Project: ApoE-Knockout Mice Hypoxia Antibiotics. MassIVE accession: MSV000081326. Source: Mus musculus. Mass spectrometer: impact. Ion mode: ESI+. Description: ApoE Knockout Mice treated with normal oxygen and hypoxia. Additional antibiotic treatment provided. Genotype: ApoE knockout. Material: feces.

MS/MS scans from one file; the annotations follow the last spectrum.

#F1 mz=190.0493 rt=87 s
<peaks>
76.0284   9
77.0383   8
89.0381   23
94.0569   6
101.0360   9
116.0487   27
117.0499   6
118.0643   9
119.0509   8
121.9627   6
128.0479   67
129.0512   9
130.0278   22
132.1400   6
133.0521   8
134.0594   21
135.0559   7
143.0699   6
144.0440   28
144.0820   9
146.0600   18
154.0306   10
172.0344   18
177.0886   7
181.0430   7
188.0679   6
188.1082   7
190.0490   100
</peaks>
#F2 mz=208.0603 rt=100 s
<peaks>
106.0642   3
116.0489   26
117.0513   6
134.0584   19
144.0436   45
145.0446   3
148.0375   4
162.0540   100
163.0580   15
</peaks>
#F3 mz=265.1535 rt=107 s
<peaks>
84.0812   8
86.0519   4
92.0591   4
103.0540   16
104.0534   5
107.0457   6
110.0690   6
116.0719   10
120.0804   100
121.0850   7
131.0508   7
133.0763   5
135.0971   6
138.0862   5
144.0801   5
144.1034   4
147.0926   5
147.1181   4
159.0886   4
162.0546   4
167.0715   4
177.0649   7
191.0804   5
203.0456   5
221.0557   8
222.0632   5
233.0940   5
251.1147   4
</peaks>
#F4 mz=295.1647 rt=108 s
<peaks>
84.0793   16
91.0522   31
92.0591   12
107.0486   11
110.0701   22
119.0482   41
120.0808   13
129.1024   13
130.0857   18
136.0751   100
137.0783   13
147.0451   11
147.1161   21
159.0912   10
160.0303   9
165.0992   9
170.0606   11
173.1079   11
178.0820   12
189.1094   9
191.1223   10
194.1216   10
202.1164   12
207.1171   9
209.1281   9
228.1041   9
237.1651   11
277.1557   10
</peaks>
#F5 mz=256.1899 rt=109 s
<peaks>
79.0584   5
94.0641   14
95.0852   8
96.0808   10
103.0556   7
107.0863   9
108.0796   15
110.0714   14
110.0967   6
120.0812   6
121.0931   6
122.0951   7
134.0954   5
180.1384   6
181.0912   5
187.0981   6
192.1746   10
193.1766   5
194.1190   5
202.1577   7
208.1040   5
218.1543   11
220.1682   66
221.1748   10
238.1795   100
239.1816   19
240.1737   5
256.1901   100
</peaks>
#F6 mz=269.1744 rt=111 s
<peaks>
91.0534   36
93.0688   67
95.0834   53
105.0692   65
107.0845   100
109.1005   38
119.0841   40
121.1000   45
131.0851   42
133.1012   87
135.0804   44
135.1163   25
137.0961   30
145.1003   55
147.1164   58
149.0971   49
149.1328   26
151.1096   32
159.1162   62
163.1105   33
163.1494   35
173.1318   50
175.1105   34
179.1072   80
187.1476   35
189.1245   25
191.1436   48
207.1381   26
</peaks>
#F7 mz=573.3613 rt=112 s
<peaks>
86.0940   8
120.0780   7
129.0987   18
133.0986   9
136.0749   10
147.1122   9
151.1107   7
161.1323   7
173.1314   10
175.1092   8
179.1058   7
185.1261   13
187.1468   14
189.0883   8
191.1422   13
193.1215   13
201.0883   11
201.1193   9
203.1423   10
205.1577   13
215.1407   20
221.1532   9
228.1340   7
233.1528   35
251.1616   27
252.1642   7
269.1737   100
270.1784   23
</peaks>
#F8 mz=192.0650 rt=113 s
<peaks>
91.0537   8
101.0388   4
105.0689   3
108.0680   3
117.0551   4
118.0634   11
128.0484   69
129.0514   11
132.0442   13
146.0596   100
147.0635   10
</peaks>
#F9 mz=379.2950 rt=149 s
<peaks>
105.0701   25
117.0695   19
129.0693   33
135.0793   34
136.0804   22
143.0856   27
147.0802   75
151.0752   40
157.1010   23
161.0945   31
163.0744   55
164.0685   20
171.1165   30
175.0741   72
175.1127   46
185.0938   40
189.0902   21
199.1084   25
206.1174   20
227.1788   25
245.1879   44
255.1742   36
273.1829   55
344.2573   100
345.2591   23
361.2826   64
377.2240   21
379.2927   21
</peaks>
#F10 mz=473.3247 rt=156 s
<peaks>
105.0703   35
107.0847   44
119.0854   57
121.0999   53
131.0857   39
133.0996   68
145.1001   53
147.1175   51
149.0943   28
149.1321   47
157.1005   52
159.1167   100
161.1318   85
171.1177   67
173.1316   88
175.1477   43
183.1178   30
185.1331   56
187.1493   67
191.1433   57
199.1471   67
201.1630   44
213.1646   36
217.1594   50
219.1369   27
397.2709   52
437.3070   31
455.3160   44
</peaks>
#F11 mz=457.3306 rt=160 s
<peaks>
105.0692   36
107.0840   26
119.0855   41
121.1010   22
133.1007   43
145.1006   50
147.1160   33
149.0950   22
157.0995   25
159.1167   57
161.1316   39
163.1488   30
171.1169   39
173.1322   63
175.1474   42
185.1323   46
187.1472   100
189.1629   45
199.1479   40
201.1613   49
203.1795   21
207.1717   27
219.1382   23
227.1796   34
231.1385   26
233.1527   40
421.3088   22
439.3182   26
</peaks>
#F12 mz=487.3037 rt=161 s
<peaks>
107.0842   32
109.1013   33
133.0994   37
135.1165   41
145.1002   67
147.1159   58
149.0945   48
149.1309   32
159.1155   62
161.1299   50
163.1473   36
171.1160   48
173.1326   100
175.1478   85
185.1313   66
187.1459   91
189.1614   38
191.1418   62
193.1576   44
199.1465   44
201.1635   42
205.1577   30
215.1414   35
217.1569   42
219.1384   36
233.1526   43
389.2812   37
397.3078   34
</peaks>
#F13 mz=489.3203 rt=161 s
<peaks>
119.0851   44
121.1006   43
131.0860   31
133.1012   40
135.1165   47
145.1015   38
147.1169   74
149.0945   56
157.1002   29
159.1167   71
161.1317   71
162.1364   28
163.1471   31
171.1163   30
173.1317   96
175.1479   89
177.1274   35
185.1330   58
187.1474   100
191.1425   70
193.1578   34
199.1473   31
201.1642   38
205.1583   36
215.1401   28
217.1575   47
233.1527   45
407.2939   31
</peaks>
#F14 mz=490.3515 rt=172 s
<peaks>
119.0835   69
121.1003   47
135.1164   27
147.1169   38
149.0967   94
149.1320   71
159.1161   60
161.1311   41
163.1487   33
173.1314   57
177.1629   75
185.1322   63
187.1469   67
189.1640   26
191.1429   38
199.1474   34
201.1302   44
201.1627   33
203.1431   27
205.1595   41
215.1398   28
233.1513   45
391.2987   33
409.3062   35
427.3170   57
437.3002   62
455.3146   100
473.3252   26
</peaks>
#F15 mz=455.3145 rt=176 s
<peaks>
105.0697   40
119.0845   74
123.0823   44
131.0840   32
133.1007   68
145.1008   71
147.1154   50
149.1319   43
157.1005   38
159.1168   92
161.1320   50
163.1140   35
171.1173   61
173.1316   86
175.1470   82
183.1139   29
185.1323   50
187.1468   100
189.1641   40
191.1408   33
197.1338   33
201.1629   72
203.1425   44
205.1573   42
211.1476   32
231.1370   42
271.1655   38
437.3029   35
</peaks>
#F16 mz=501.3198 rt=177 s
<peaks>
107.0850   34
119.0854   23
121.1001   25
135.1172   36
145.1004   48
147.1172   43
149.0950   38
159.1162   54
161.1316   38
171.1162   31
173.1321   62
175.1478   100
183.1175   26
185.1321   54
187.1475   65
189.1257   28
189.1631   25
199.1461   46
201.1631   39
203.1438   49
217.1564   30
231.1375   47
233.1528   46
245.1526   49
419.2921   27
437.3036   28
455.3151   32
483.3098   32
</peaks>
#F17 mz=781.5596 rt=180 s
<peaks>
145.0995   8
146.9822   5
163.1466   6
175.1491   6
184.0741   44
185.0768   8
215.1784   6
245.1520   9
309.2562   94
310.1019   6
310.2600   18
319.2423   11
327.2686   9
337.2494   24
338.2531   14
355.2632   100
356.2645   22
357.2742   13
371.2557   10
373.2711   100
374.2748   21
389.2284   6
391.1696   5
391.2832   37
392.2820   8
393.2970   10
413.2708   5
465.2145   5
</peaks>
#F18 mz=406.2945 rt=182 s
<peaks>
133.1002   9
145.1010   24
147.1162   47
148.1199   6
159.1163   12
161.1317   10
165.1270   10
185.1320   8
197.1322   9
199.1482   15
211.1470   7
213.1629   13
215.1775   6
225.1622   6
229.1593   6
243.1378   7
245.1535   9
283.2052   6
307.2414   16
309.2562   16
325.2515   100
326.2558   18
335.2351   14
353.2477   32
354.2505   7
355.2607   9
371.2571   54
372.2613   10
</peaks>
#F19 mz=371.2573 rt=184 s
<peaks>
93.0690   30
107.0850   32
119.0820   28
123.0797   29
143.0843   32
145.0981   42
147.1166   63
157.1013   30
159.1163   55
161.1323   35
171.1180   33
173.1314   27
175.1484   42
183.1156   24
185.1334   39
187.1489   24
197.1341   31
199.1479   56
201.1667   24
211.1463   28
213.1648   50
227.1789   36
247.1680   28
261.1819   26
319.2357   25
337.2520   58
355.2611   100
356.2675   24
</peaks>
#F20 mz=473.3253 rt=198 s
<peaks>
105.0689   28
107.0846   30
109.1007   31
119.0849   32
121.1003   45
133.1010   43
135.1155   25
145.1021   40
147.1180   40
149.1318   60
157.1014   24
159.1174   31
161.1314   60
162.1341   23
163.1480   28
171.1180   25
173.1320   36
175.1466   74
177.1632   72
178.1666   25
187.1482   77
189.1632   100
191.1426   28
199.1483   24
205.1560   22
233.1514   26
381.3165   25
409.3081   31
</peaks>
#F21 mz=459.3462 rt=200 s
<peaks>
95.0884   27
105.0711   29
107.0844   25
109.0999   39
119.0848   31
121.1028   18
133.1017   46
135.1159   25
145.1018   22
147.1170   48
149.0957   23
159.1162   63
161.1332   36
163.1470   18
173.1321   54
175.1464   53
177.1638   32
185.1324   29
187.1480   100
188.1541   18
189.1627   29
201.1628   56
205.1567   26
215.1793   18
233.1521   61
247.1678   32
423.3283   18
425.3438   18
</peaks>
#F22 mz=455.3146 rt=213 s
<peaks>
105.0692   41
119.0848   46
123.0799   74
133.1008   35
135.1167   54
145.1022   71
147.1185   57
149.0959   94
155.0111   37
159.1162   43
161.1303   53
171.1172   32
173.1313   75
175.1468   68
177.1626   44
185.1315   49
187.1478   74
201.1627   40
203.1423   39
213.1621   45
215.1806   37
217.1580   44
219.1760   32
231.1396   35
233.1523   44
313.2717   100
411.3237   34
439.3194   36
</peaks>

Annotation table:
F1 (190.0493): Ion C10H8NO3+, likely [M+H]+ of C10H7NO3; structure open.
Assigned peaks: 77.0383 C6H5+; 89.0381 C7H5+; 116.0487 C8H6N+ (C2H2O3 lost); 118.0643 C8H8N+ (C2O3 lost); 128.0479 C9H6N+ (CH2O3 lost); 133.0521 C8H7NO+•; 134.0594 C8H8NO+ (C2O2 lost); 144.0440 C9H6NO+ (CH2O2 lost); 146.0600 C9H8NO+ (CO2 lost); 190.0490 precursor
Candidates for C10H7NO3 [M+H]+, with the chance of each: O=C(O)c1c[nH]c(=O)c2ccccc12, p=0.24; 4-oxo-1H-quinoline-3-carboxylic acid, O=C(O)c1cnc2ccccc2c1O, p=0.04; not listed, p=0.72
F2 (208.0603): Ion C10H10NO4+, likely [M+H]+ of C10H9NO4; structure open. Likely class: Indoles and derivatives.
Assigned peaks: 116.0489 C8H6N+ (C2H4O4 lost); 134.0584 C8H8NO+ (C2H2O3 lost); 144.0436 C9H6NO+ (CH2O2 + H2O lost); 148.0375 C8H6NO2+ (C2H4O2 lost); 162.0540 C9H8NO2+ (CH2O2 lost)
Candidates for C10H9NO4 [M+H]+, with the chance of each: 2-(7-hydroxy-2-oxo-1,3-dihydroindol-3-yl)acetic acid, O=C(O)CC1C(=O)Nc2c(O)cccc21, p=0.14; 2-(6-hydroxy-2-oxo-1,3-dihydroindol-3-yl)acetic acid, O=C(O)CC1C(=O)Nc2cc(O)ccc21, p=0.05; 2-(5-hydroxy-2-oxo-1,3-dihydroindol-3-yl)acetic acid, O=C(O)CC1C(=O)Nc2ccc(O)cc21 (in silico), p=0.03; not listed, p=0.78
F3 (265.1535): Ion C14H21N2O3+, likely [M+H]+ of C14H20N2O3; structure open. Likely class: Carboxylic acids and derivatives.
Assigned peaks: 84.0812 C5H10N+; 103.0540 C8H7+; 120.0804 C8H10N+; 133.0763 C8H9N2+; 144.0801 C10H10N+; 162.0546 C9H8NO2+; 177.0649 C9H9N2O2+ (C5H12O lost); 191.0804 C10H11N2O2+ (C4H10O lost)
F4 (295.1647): Ion C15H23N2O4+, likely [M+H]+ of C15H22N2O4; structure open. Likely class: Carboxylic acids and derivatives.
Assigned peaks: 84.0793 C5H10N+; 107.0486 C7H7O+; 119.0482 C8H7O+; 120.0808 C8H10N+; 129.1024 C6H13N2O+; 130.0857 C6H12NO2+; 136.0751 C8H10NO+; 147.1161 C11H15+; 159.0912 C10H11N2+; 209.1281 C11H17N2O2+ (C4H6O2 lost)
F5 (256.1899): Ion C14H26NO3+, likely [M+H]+ of C14H25NO3; structure open.
Assigned peaks: 94.0641 C6H8N+; 95.0852 C7H11+; 96.0808 C6H10N+; 108.0796 C7H10N+; 110.0967 C7H12N+; 122.0951 C8H12N+; 134.0954 C9H12N+; 180.1384 C11H18NO+ (C3H8O2 lost); 192.1746 C13H22N+ (CH2O2 + H2O lost); 202.1577 C14H20N+ (3 H2O lost); 220.1682 C14H22NO+ (2 H2O lost); 221.1748 C14H23NO+•; 238.1795 C14H24NO2+ (H2O lost); 256.1901 precursor
F6 (269.1744): Composition C15H25O4+; not identified further. Likely class: Prenol lipids.
Assigned peaks: 91.0534 C7H7+; 93.0688 C7H9+; 105.0692 C8H9+; 107.0845 C8H11+; 109.1005 C8H13+; 119.0841 C9H11+; 121.1000 C9H13+; 131.0851 C10H11+; 133.1012 C10H13+; 135.0804 C9H11O+; 135.1163 C10H15+; 137.0961 C9H13O+; 145.1003 C11H13+; 147.1164 C11H15+; 159.1162 C12H15+; 163.1105 C11H15O+; 173.1318 C13H17+ (C2H8O4 lost); 175.1105 C12H15O+ (C3H10O3 lost); 187.1476 C14H19+ (CH6O4 lost); 207.1381 C13H19O2+ (C2H6O2 lost)
Candidates for C15H24O4 [M+H]+, with the chance of each: Deoxydihydro-artemisinin, CC1CCC2C(C)C(O)OC3OC4(C)CCC1C32O4, p=0.06; CC1CCC2C(C)COC3OC4(C)CCC1C32OO4, p=0.04; not listed, p=0.90
F7 (573.3613): Composition C30H53O10+; not identified further.
Assigned peaks: 151.1107 C10H15O+; 161.1323 C12H17+; 173.1314 C13H17+; 179.1058 C11H15O2+; 187.1468 C14H19+; 191.1422 C13H19O+; 193.1215 C12H17O2+; 203.1423 C14H19O+; 205.1577 C14H21O+; 215.1407 C15H19O+; 221.1532 C14H21O2+; 233.1528 C15H21O2+; 251.1616 C15H23O3+; 269.1737 C15H25O4+
F8 (192.0650): Formula C10H9NO3, ion [M+H]+. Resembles (2-oxo-2,3-dihydro-1H-indol-3-yl)acetic acid (O=C1Nc2ccccc2C1CC(=O)O) but not peak for peak; possibly an isomer. Ambiguous: 2-oxo-1,2,3,4-tetrahydroquinoline-4-carboxylic acid (O=C1CC(C(=O)O)c2ccccc2N1) fits too. (Indoles and derivatives).
Assigned peaks: 91.0537 C7H7+; 101.0388 C8H5+ (C2H5NO3 lost); 128.0484 C9H6N+ (CH2O2 + H2O lost); 132.0442 C8H6NO+ (C2H4O2 lost); 146.0596 C9H8NO+ (CH2O2 lost)
F9 (379.2950): Best ion formula, uncertain: C22H39N2O3+.
Assigned peaks: 105.0701 C8H9+; 117.0695 C9H9+; 129.0693 C10H9+; 135.0793 C9H11O+; 143.0856 C11H11+; 147.0802 C10H11O+; 151.0752 C9H11O2+; 157.1010 C12H13+; 161.0945 C11H13O+; 163.0744 C10H11O2+; 171.1165 C13H15+; 175.0741 C11H11O2+; 189.0902 C12H13O2+; 206.1174 C12H16NO2+; 245.1879 C17H25O+; 344.2573 C22H34NO2+ (H2O + NH3 lost); 361.2826 C22H37N2O2+ (H2O lost); 379.2927 precursor
F10 (473.3247): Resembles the [M+H]+ spectrum of Dumortierigenin (CC1(C)CC(O)C23CC(OC2=O)C2(C)C(=CCC4C5(C)CCC(O)C(C)(C)C5CCC42C)C3C1, m/z 471.3469); the precursor differs by +O -CH2. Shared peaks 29, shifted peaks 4. Likely C29H44O5, observed as [M+H]+. The scaffold is a hypothesis.
Assigned peaks: 105.0703 C8H9+; 107.0847 C8H11+; 119.0854 C9H11+; 121.0999 C9H13+; 131.0857 C10H11+; 133.0996 C10H13+; 145.1001 C11H13+; 149.0943 C10H13O+; 149.1321 C11H17+; 157.1005 C12H13+; 159.1167 C12H15+; 161.1318 C12H17+; 173.1316 C13H17+; 175.1477 C13H19+; 199.1471 C15H19+; 201.1630 C15H21+; 219.1369 C14H19O2+
F11 (457.3306): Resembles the [M+H]+ spectrum of Dumortierigenin (CC1(C)CC(O)C23CC(OC2=O)C2(C)C(=CCC4C5(C)CCC(O)C(C)(C)C5CCC42C)C3C1, m/z 471.3469); the precursor differs by -CH2. 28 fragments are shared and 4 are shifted. Ion C29H45O4+, neutral C29H44O4. The link is tentative.
Assigned peaks: 105.0692 C8H9+; 107.0840 C8H11+; 119.0855 C9H11+; 121.1010 C9H13+; 133.1007 C10H13+; 145.1006 C11H13+; 147.1160 C11H15+; 157.0995 C12H13+; 159.1167 C12H15+; 161.1316 C12H17+; 171.1169 C13H15+; 173.1322 C13H17+; 175.1474 C13H19+; 185.1323 C14H17+; 187.1472 C14H19+; 189.1629 C14H21+; 199.1479 C15H19+; 203.1795 C15H23+; 227.1796 C17H23+; 421.3088 C29H41O2+ (2 H2O lost)
F12 (487.3037): Composition C29H43O6+; not identified further.
Assigned peaks: 107.0842 C8H11+; 109.1013 C8H13+; 133.0994 C10H13+; 135.1165 C10H15+; 145.1002 C11H13+; 147.1159 C11H15+; 149.0945 C10H13O+; 149.1309 C11H17+; 159.1155 C12H15+; 163.1473 C12H19+; 171.1160 C13H15+; 173.1326 C13H17+; 175.1478 C13H19+; 185.1313 C14H17+; 187.1459 C14H19+; 191.1418 C13H19O+; 193.1576 C13H21O+; 199.1465 C15H19+; 201.1635 C15H21+; 205.1577 C14H21O+; 215.1414 C15H19O+; 217.1569 C15H21O+; 233.1526 C15H21O2+; 389.2812 C28H37O+ (CH6O5 lost); 397.3078 C27H41O2+ (C2H2O4 lost)
F13 (489.3203): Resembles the [M+H]+ spectrum of Bridgesigenin A (CC1(CO)CC2C3=CCC4C5(C)CCC(O)C(C)(C)C5CCC4(C)C3(C)C3CC2(CC1O)C(=O)O3, m/z 487.3418); the precursor differs by +O -CH2. 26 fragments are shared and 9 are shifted. Ion C29H45O6+, neutral C29H44O6. The link is tentative.
Assigned peaks: 119.0851 C9H11+; 121.1006 C9H13+; 133.1012 C10H13+; 135.1165 C10H15+; 147.1169 C11H15+; 149.0945 C10H13O+; 157.1002 C12H13+; 159.1167 C12H15+; 161.1317 C12H17+; 163.1471 C12H19+; 171.1163 C13H15+; 173.1317 C13H17+; 175.1479 C13H19+; 177.1274 C12H17O+; 187.1474 C14H19+; 191.1425 C13H19O+; 193.1578 C13H21O+; 199.1473 C15H19+; 205.1583 C14H21O+; 217.1575 C15H21O+; 233.1527 C15H21O2+
F14 (490.3515): Composition C29H48NO5+; not identified further.
Assigned peaks: 121.1003 C9H13+; 135.1164 C10H15+; 147.1169 C11H15+; 149.1320 C11H17+; 159.1161 C12H15+; 161.1311 C12H17+; 173.1314 C13H17+; 177.1629 C13H21+; 185.1322 C14H17+; 187.1469 C14H19+; 191.1429 C13H19O+; 199.1474 C15H19+; 201.1627 C15H21+; 203.1431 C14H19O+; 233.1513 C15H21O2+; 391.2987 C28H39O+ (CH9NO4 lost); 409.3062 C28H41O2+ (CH7NO3 lost); 427.3170 C28H43O3+ (CH5NO2 lost); 437.3002 C29H41O3+ (2 H2O + NH3 lost); 455.3146 C29H43O4+ (H2O + NH3 lost); 473.3252 C29H45O5+ (NH3 lost)
F15 (455.3145): Composition C29H43O4+; not identified further.
Assigned peaks: 105.0697 C8H9+; 119.0845 C9H11+; 131.0840 C10H11+; 133.1007 C10H13+; 145.1008 C11H13+; 147.1154 C11H15+; 149.1319 C11H17+; 157.1005 C12H13+; 159.1168 C12H15+; 161.1320 C12H17+; 173.1316 C13H17+; 175.1470 C13H19+; 185.1323 C14H17+; 187.1468 C14H19+; 191.1408 C13H19O+; 201.1629 C15H21+; 203.1425 C14H19O+; 205.1573 C14H21O+; 211.1476 C16H19+; 231.1370 C15H19O2+; 437.3029 C29H41O3+ (H2O lost)
F16 (501.3198): Composition C30H45O6+; not identified further.
Assigned peaks: 107.0850 C8H11+; 119.0854 C9H11+; 121.1001 C9H13+; 145.1004 C11H13+; 149.0950 C10H13O+; 159.1162 C12H15+; 161.1316 C12H17+; 171.1162 C13H15+; 173.1321 C13H17+; 175.1478 C13H19+; 185.1321 C14H17+; 187.1475 C14H19+; 189.1257 C13H17O+; 189.1631 C14H21+; 199.1461 C15H19+; 201.1631 C15H21+; 217.1564 C15H21O+; 231.1375 C15H19O2+; 233.1528 C15H21O2+; 245.1526 C16H21O2+; 419.2921 C29H39O2+ (CH6O4 lost); 437.3036 C29H41O3+ (CH2O2 + H2O lost); 455.3151 C29H43O4+ (CH2O2 lost); 483.3098 C30H43O5+ (H2O lost)
F17 (781.5596): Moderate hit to 12-Ketolithocholic acid, CC(CCC(=O)O)C1CCC2C3CCC4CC(O)CCC4(C)C3CC(=O)C12C; C24H38O4 as [2M+H]+. The formula is firmer than the structure. Class: Lipids and lipid-like molecules / Steroids and steroid derivatives.
Assigned peaks: 163.1466 C12H19+; 215.1784 C16H23+; 245.1520 C16H21O2+; 309.2562 C23H33+; 319.2423 C24H31+; 327.2686 C23H35O+; 337.2494 C24H33O+; 355.2632 C24H35O2+; 373.2711 C24H37O3+; 391.2832 C24H39O4+
F18 (406.2945): Ion C24H40NO4+, likely [M+NH4]+ of C24H36O4; structure open. Likely class: Steroids and steroid derivatives.
Assigned peaks: 133.1002 C10H13+; 145.1010 C11H13+; 147.1162 C11H15+; 159.1163 C12H15+; 161.1317 C12H17+; 165.1270 C11H17O+; 185.1320 C14H17+; 197.1322 C15H17+; 199.1482 C15H19+; 211.1470 C16H19+; 213.1629 C16H21+; 215.1775 C16H23+; 245.1535 C16H21O2+; 307.2414 C23H31+ (CH9NO4 lost); 309.2562 C23H33+ (CH7NO4 lost); 325.2515 C23H33O+ (CH7NO3 lost); 335.2351 C24H31O+ (H9NO3 lost); 353.2477 C24H33O2+ (2 H2O + NH3 lost); 371.2571 C24H35O3+ (H2O + NH3 lost)
Candidates for C24H36O4 [M+NH4]+, with the chance of each: 3,12-Diketocholanic acid, CC(CCC(=O)O)C1CCC2C3CCC4CC(=O)CCC4(C)C3CC(=O)C12C, p=0.45; 3,7-Diketocholanic acid, CC(CCC(=O)O)C1CCC2C3C(=O)CC4CC(=O)CCC4(C)C3CCC12C, p=0.07; not listed, p=0.48
F19 (371.2573): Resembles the [M+H-2H2O]+ spectrum of 3a,4b,7a-trihydroxy-5b-cholanoic acid (CC(CCC(=O)O)C1CCC2C3C(O)CC4C(O)C(O)CCC4(C)C3CCC12C, m/z 373.2737); the precursor differs by -H2. 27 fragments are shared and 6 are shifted. Ion formula C24H35O3+. The scaffold is a hypothesis. Co-elutes with F18, which gives this ion as a fragment: possibly formed in the source.
Assigned peaks: 93.0690 C7H9+; 107.0850 C8H11+; 143.0843 C11H11+; 147.1166 C11H15+; 157.1013 C12H13+; 159.1163 C12H15+; 161.1323 C12H17+; 173.1314 C13H17+; 183.1156 C14H15+; 199.1479 C15H19+; 211.1463 C16H19+; 227.1789 C17H23+; 247.1680 C16H23O2+; 261.1819 C17H25O2+
F20 (473.3253): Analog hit: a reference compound | C=C(C)C1CCC2(C(=O)O)CCC3(C)C(CCC4C5(C)CCC(=O)C(C)(C)C5C(O)CC43C)C12 | [M+H]+ | delta +1.9793 | +O -CH2. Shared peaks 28, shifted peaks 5. That gives C29H44O5 ([M+H]+). Treat the relationship as a lead only.
Assigned peaks: 105.0689 C8H9+; 107.0846 C8H11+; 109.1007 C8H13+; 119.0849 C9H11+; 121.1003 C9H13+; 133.1010 C10H13+; 135.1155 C10H15+; 149.1318 C11H17+; 161.1314 C12H17+; 163.1480 C12H19+; 173.1320 C13H17+; 175.1466 C13H19+; 177.1632 C13H21+; 187.1482 C14H19+; 189.1632 C14H21+; 191.1426 C13H19O+; 199.1483 C15H19+; 233.1514 C15H21O2+; 409.3081 C28H41O2+ (CH2O2 + H2O lost)
F21 (459.3462): Ion C29H47O4+, likely [M+H]+ of C29H46O4; structure open. Likely class: Prenol lipids.
Assigned peaks: 107.0844 C8H11+; 109.0999 C8H13+; 119.0848 C9H11+; 135.1159 C10H15+; 147.1170 C11H15+; 149.0957 C10H13O+; 159.1162 C12H15+; 163.1470 C12H19+; 173.1321 C13H17+; 175.1464 C13H19+; 177.1638 C13H21+; 185.1324 C14H17+; 187.1480 C14H19+; 189.1627 C14H21+; 201.1628 C15H21+; 205.1567 C14H21O+; 215.1793 C16H23+; 233.1521 C15H21O2+; 247.1678 C16H23O2+
F22 (455.3146): Composition C29H43O4+; not identified further. This ion alone may not settle the call.
Assigned peaks: 105.0692 C8H9+; 119.0848 C9H11+; 123.0799 C8H11O+; 133.1008 C10H13+; 135.1167 C10H15+; 149.0959 C10H13O+; 159.1162 C12H15+; 173.1313 C13H17+; 175.1468 C13H19+; 177.1626 C13H21+; 185.1315 C14H17+; 187.1478 C14H19+; 201.1627 C15H21+; 203.1423 C14H19O+; 213.1621 C16H21+; 217.1580 C15H21O+; 233.1523 C15H21O2+; 313.2717 C19H37O3+; 411.3237 C28H43O2+ (CO2 lost)
